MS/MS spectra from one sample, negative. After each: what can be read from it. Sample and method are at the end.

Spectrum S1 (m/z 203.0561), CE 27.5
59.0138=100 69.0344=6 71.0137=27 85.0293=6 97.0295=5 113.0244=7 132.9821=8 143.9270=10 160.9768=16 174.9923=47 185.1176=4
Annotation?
Ion formula C8H11O6-; adduct and structure open.
Annotated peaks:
- 113.0244 C5H5O3-
- 97.0295 C5H5O2-
- 85.0293 C4H5O2-
- 71.0137 C3H3O2-
- 69.0344 C4H5O-
- 59.0138 C2H3O2-
Structure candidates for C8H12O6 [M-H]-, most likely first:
- CC(=O)OC1C2OCC(O2)C(O)C1O (9%)
- CC(=O)OC1C(O)C2COC(O2)C1O (9%)
- something else (82%)

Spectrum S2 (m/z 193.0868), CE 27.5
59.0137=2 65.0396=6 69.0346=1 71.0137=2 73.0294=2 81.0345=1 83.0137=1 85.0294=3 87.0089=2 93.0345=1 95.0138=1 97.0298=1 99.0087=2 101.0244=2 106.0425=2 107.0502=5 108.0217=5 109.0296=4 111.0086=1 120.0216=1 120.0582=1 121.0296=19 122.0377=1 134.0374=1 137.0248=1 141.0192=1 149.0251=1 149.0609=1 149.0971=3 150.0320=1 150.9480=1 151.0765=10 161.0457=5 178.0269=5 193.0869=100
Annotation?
Likely formula C11H14O3 ([M-H]-, ion C11H13O3-).
Annotated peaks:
- 193.0869 precursor
- 151.0765 C9H11O2-
- 149.0971 C10H13O-
- 121.0296 C7H5O2-
- 111.0086 C5H3O3-
- 109.0296 C6H5O2-
- 108.0217 C6H4O2-•
- 107.0502 C7H7O-
- 106.0425 C7H6O-•
- 101.0244 C4H5O3-
- 99.0087 C4H3O3-
- 97.0298 C5H5O2-
- 95.0138 C5H3O2-
- 87.0089 C3H3O3-
- 85.0294 C4H5O2-
- 83.0137 C4H3O2-
- 81.0345 C5H5O-
- 73.0294 C3H5O2-
- 71.0137 C3H3O2-
- 69.0346 C4H5O-
- 65.0396 C5H5-
- 59.0137 C2H3O2-

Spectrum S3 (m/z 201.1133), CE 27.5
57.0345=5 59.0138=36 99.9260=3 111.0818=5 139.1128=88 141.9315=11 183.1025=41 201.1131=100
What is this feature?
Tentative: Sebacic acid (C10H18O4, [M-H]-), O=C(O)CCCCCCCCC(=O)O, or a close isomer. Shorthand FA 10:1;O2. (Lipids and lipid-like molecules / Fatty Acyls).
Annotated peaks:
- 201.1131 precursor
- 183.1025 C10H15O3-
- 139.1128 C9H15O-
- 111.0818 C7H11O-
- 57.0345 C3H5O-

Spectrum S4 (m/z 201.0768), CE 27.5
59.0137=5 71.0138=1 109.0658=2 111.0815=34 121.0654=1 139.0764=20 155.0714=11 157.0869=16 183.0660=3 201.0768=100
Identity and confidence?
Ion formula C9H13O5-; adduct and structure open.
Annotated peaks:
- 201.0768 precursor
- 183.0660 C9H11O4-
- 157.0869 C8H13O3-
- 155.0714 C8H11O3-
- 139.0764 C8H11O2-
- 121.0654 C8H9O-
- 111.0815 C7H11O-
- 109.0658 C7H9O-
- 71.0138 C3H3O2-
- 59.0137 C2H3O2-

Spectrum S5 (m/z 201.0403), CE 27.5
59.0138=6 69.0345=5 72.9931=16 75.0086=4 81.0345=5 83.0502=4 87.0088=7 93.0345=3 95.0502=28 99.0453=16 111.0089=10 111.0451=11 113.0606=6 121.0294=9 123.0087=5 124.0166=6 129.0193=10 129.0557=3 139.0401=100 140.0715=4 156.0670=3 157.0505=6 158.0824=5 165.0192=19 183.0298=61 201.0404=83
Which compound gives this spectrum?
Likely formula C8H10O6 ([M-H]-, ion C8H9O6-).
Annotated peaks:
- 201.0404 precursor
- 183.0298 C8H7O5-
- 165.0192 C8H5O4-
- 157.0505 C7H9O4-
- 139.0401 C7H7O3-
- 129.0193 C5H5O4-
- 121.0294 C7H5O2-
- 113.0606 C6H9O2-
- 111.0451 C6H7O2-
- 111.0089 C5H3O3-
- 99.0453 C5H7O2-
- 95.0502 C6H7O-
- 87.0088 C3H3O3-
- 83.0502 C5H7O-
- 81.0345 C5H5O-
- 72.9931 C2HO3-
- 69.0345 C4H5O-
- 59.0138 C2H3O2-

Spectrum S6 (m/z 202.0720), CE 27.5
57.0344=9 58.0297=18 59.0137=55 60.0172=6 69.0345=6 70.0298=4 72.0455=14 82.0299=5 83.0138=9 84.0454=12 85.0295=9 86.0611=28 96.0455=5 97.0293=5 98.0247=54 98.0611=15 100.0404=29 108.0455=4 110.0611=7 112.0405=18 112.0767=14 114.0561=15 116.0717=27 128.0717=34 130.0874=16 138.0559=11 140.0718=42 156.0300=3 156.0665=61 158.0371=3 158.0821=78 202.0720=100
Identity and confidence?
Ion formula C8H12NO5-; adduct and structure open.
Annotated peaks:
- 202.0720 precursor
- 158.0821 C7H12NO3-
- 156.0665 C7H10NO3-
- 156.0300 C6H6NO4-
- 140.0718 C7H10NO2-
- 138.0559 C7H8NO2-
- 130.0874 C6H12NO2-
- 128.0717 C6H10NO2-
- 116.0717 C5H10NO2-
- 114.0561 C5H8NO2-
- 112.0767 C6H10NO-
- 112.0405 C5H6NO2-
- 110.0611 C6H8NO-
- 108.0455 C6H6NO-
- 100.0404 C4H6NO2-
- 98.0611 C5H8NO-
- 98.0247 C4H4NO2-
- 97.0293 C5H5O2-
- 96.0455 C5H6NO-
- 86.0611 C4H8NO-
- 85.0295 C4H5O2-
- 84.0454 C4H6NO-
- 83.0138 C4H3O2-
- 82.0299 C4H4NO-
- 72.0455 C3H6NO-
- 70.0298 C3H4NO-
- 69.0345 C4H5O-
- 59.0137 C2H3O2-
- 58.0297 C2H4NO-
- 57.0344 C3H5O-

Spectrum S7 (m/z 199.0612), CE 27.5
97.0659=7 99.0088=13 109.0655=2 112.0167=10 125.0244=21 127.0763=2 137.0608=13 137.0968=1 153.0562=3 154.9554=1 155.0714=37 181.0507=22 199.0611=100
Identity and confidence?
Ion formula C9H11O5-; adduct and structure open.
Annotated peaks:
- 199.0611 precursor
- 181.0507 C9H9O4-
- 155.0714 C8H11O3-
- 153.0562 C8H9O3-
- 137.0608 C8H9O2-
- 127.0763 C7H11O2-
- 125.0244 C6H5O3-
- 112.0167 C5H4O3-•
- 109.0655 C7H9O-
- 99.0088 C4H3O3-
- 97.0659 C6H9O-

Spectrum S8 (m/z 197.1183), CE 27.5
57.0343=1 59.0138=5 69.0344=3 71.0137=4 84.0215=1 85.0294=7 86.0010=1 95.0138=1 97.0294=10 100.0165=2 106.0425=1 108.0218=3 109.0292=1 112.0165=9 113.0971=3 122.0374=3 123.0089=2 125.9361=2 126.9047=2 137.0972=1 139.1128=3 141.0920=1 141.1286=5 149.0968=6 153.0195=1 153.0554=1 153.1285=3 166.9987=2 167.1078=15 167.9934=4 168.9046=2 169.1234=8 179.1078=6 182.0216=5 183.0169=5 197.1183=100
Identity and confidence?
Ion formula C11H17O3-; adduct and structure open.
Annotated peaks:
- 197.1183 precursor
- 179.1078 C11H15O2-
- 169.1234 C10H17O2-
- 167.1078 C10H15O2-
- 153.1285 C10H17O-
- 153.0554 C8H9O3-
- 149.0968 C10H13O-
- 141.1286 C9H17O-
- 141.0920 C8H13O2-
- 139.1128 C9H15O-
- 137.0972 C9H13O-
- 122.0374 C7H6O2-•
- 113.0971 C7H13O-
- 112.0165 C5H4O3-•
- 109.0292 C6H5O2-
- 108.0218 C6H4O2-•
- 97.0294 C5H5O2-
- 95.0138 C5H3O2-
- 85.0294 C4H5O2-
- 71.0137 C3H3O2-
- 69.0344 C4H5O-
- 59.0138 C2H3O2-
- 57.0343 C3H5O-

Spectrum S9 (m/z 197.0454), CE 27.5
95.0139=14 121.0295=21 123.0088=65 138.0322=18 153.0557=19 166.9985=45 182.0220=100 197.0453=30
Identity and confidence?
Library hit: Syringic acid; C9H10O5; [M-H]-; COc1cc(C(=O)O)cc(OC)c1O.
Annotated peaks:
- 197.0453 precursor
- 182.0220 C8H6O5-•
- 153.0557 C8H9O3-
- 138.0322 C7H6O3-•
- 121.0295 C7H5O2-
- 95.0139 C5H3O2-

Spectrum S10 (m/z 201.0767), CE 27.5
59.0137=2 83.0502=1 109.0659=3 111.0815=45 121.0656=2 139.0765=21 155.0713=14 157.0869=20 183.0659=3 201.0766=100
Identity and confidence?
Ion formula C9H13O5-; adduct and structure open.
Annotated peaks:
- 201.0766 precursor
- 183.0659 C9H11O4-
- 157.0869 C8H13O3-
- 155.0713 C8H11O3-
- 139.0765 C8H11O2-
- 121.0656 C8H9O-
- 111.0815 C7H11O-
- 109.0659 C7H9O-

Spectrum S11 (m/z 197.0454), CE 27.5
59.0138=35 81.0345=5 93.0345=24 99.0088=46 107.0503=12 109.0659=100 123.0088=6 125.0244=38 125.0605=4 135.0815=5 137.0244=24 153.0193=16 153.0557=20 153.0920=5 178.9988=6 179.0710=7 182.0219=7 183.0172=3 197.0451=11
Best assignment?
Ion formula C9H9O5-; adduct and structure open.
Annotated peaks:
- 197.0451 precursor
- 153.0557 C8H9O3-
- 153.0193 C7H5O4-
- 137.0244 C7H5O3-
- 125.0605 C7H9O2-
- 125.0244 C6H5O3-
- 109.0659 C7H9O-
- 107.0503 C7H7O-
- 99.0088 C4H3O3-
- 93.0345 C6H5O-
- 81.0345 C5H5O-
- 59.0138 C2H3O2-

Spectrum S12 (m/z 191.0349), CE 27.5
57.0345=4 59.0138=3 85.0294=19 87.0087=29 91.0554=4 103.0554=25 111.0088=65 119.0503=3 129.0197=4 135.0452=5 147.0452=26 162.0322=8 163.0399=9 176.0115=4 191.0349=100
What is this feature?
Likely formula C10H8O4 ([M-H]-, ion C10H7O4-).
Annotated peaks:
- 191.0349 precursor
- 163.0399 C9H7O3-
- 162.0322 C9H6O3-•
- 147.0452 C9H7O2-
- 135.0452 C8H7O2-
- 111.0088 C5H3O3-
- 103.0554 C8H7-
- 91.0554 C7H7-
- 87.0087 C3H3O3-
- 59.0138 C2H3O2-
Structure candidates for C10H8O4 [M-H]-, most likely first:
- Noreugenin, Cc1cc(=O)c2c(O)cc(O)cc2o1 (12%)
- 5,7-dihydroxy-4-methylcoumarin, Cc1cc(=O)oc2cc(O)cc(O)c12 (8%)
- 1H-2-benzopyran-1-one, 6,8-dihydroxy-3-methyl-, Cc1cc2cc(O)cc(O)c2c(=O)o1 (4%)
- 5,7-dihydroxy-4-methylisochromen-1-one, Cc1coc(=O)c2cc(O)cc(O)c12 (4%)
- 5,7-Dihydroxy-3-methylchromone, Cc1coc2cc(O)cc(O)c2c1=O (3%)
- something else (69%)

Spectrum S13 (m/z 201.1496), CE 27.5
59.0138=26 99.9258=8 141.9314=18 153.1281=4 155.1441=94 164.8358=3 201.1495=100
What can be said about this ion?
Ion formula C11H21O3-; adduct and structure open.
Annotated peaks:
- 201.1495 precursor
- 155.1441 C10H19O-
- 153.1281 C10H17O-
- 59.0138 C2H3O2-

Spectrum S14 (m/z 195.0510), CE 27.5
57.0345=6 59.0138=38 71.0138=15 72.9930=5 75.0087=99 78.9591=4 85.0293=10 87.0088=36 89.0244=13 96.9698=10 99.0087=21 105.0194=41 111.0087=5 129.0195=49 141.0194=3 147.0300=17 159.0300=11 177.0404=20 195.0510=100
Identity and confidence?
Level 3: C6H12O7 | [M-H]- | Gluconic acid or isomer | O=C(O)C(O)C(O)C(O)C(O)CO. Class: Organic oxygen compounds / Organooxygen compounds.
Annotated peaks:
- 195.0510 precursor
- 177.0404 C6H9O6-
- 159.0300 C6H7O5-
- 129.0195 C5H5O4-
- 99.0087 C4H3O3-
- 89.0244 C3H5O3-
- 87.0088 C3H3O3-
- 85.0293 C4H5O2-
- 75.0087 C2H3O3-
- 72.9930 C2HO3-
- 71.0138 C3H3O2-
- 59.0138 C2H3O2-
- 57.0345 C3H5O-

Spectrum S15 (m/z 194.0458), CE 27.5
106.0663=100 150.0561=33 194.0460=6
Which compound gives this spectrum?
Likely formula C9H9NO4 ([M-H]-, ion C9H8NO4-).
Annotated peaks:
- 194.0460 precursor
- 150.0561 C8H8NO2-
- 106.0663 C7H8N-

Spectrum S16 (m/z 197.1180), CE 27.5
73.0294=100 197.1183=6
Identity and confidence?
Ion formula C11H17O3-; adduct and structure open.
Annotated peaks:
- 197.1183 precursor
- 73.0294 C3H5O2-

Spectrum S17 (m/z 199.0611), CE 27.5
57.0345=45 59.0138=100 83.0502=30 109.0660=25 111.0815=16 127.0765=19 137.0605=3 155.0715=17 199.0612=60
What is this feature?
Ion formula C9H11O5-; adduct and structure open.
Annotated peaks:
- 199.0612 precursor
- 155.0715 C8H11O3-
- 127.0765 C7H11O2-
- 111.0815 C7H11O-
- 109.0660 C7H9O-
- 83.0502 C5H7O-
- 59.0138 C2H3O2-
- 57.0345 C3H5O-

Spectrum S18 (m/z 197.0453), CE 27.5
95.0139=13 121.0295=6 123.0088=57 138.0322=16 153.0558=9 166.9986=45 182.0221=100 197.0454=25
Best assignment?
[M-H]- of Syringic acid (C9H10O5); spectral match. OC(=O)c1cc(OC)c(O)c(OC)c1 Ambiguous: 2-Hydroxy-3,4-Dimethoxybenzoic Acid (COc1ccc(C(=O)O)c(O)c1OC) fits too. Compound class: Benzenoids / Benzene and substituted derivatives.
Annotated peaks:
- 197.0454 precursor
- 182.0221 C8H6O5-•
- 153.0558 C8H9O3-
- 138.0322 C7H6O3-•
- 121.0295 C7H5O2-
- 95.0139 C5H3O2-

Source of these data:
Study organism: Ardisia japonica
Acquired on: Q Exactive
Data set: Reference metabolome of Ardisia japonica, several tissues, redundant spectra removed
